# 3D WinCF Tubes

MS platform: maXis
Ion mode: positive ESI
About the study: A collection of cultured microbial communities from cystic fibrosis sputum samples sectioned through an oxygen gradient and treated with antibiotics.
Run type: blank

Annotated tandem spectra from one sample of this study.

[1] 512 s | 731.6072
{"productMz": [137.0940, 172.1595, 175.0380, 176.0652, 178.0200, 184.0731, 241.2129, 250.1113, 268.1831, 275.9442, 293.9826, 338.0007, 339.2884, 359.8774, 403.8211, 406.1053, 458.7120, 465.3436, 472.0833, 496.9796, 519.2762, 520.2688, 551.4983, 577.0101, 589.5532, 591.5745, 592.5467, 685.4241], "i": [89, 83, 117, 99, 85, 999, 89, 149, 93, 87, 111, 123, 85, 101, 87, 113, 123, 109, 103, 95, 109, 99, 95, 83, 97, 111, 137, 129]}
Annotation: SM 36:1;O2, C41H83N2O6P, [M+H]+; sphingomyelin by its class-specific fragments. Only the total of carbons and double bonds is known.
Assigned peaks: 465.3436 C23H50N2O5P+; 175.0380 C10H7O3+

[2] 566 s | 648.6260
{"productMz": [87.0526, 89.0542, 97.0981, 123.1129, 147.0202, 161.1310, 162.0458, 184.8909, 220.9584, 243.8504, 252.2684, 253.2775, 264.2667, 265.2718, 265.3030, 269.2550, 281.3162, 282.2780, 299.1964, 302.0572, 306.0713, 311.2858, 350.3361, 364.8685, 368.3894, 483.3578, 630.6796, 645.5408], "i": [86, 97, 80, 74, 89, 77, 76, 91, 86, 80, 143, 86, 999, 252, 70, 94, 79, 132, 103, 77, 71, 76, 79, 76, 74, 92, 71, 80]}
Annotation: Cer 18:1;O2/24:1, C42H81NO3, [M+H]+; ceramide by its class-specific fragments.
Assigned peaks: 368.3894 C24H50NO+; 282.2780 C18H36NO+; 264.2667 C18H34N+; 252.2684 C17H34N+; 161.1310 C12H17+

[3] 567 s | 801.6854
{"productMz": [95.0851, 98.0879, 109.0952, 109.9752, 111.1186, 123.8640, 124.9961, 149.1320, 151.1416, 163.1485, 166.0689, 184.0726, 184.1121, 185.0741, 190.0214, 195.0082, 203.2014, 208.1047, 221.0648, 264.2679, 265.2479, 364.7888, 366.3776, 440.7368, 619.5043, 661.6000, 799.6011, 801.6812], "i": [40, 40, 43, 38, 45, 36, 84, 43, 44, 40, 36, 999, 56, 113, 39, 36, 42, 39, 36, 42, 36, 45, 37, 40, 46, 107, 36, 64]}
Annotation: Lipid: SM 41:1;O2 (C46H93N2O6P, [M+H]+).
Assigned peaks: 801.6812 C46H94N2O6P+ (precursor); 619.5043 C35H72O6P+; 264.2679 C18H34N+; 203.2014 C12H27O2+; 184.1121 C13H14N+; 163.1485 C12H19+; 149.1320 C11H17+

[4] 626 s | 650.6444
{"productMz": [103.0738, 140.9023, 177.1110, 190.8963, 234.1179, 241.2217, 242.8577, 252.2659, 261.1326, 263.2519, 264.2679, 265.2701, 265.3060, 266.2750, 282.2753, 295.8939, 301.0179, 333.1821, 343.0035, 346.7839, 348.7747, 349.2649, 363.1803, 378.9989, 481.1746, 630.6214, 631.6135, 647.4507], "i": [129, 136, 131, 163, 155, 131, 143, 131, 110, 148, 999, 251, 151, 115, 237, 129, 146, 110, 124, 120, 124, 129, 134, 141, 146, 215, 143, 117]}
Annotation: Level 3: Cer 18:1;O2/24:0 | C42H83NO3 | [M+H]+.
Assigned peaks: 264.2679 C18H34N+; 252.2659 C17H34N+; 103.0738 C5H11O2+

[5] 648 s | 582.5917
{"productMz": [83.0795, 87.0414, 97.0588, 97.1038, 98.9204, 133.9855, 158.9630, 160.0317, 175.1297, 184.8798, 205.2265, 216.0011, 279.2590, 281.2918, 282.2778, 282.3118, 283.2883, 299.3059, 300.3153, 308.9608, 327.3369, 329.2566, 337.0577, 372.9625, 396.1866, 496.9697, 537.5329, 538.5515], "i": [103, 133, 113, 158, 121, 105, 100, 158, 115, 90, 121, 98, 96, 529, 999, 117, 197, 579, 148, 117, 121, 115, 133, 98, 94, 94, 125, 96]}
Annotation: Ion formula C36H76N3O2+; adduct and structure open. Another ion of the same compound would help confirm this. (p = 0.94).
Assigned peaks: 538.5515 C35H72NO2+ (CH4N2 lost); 537.5329 C34H69N2O2+ (C2H7N lost); 327.3369 C20H43N2O+; 299.3059 C18H39N2O+; 282.2778 C18H36NO+; 281.2918 C18H37N2+
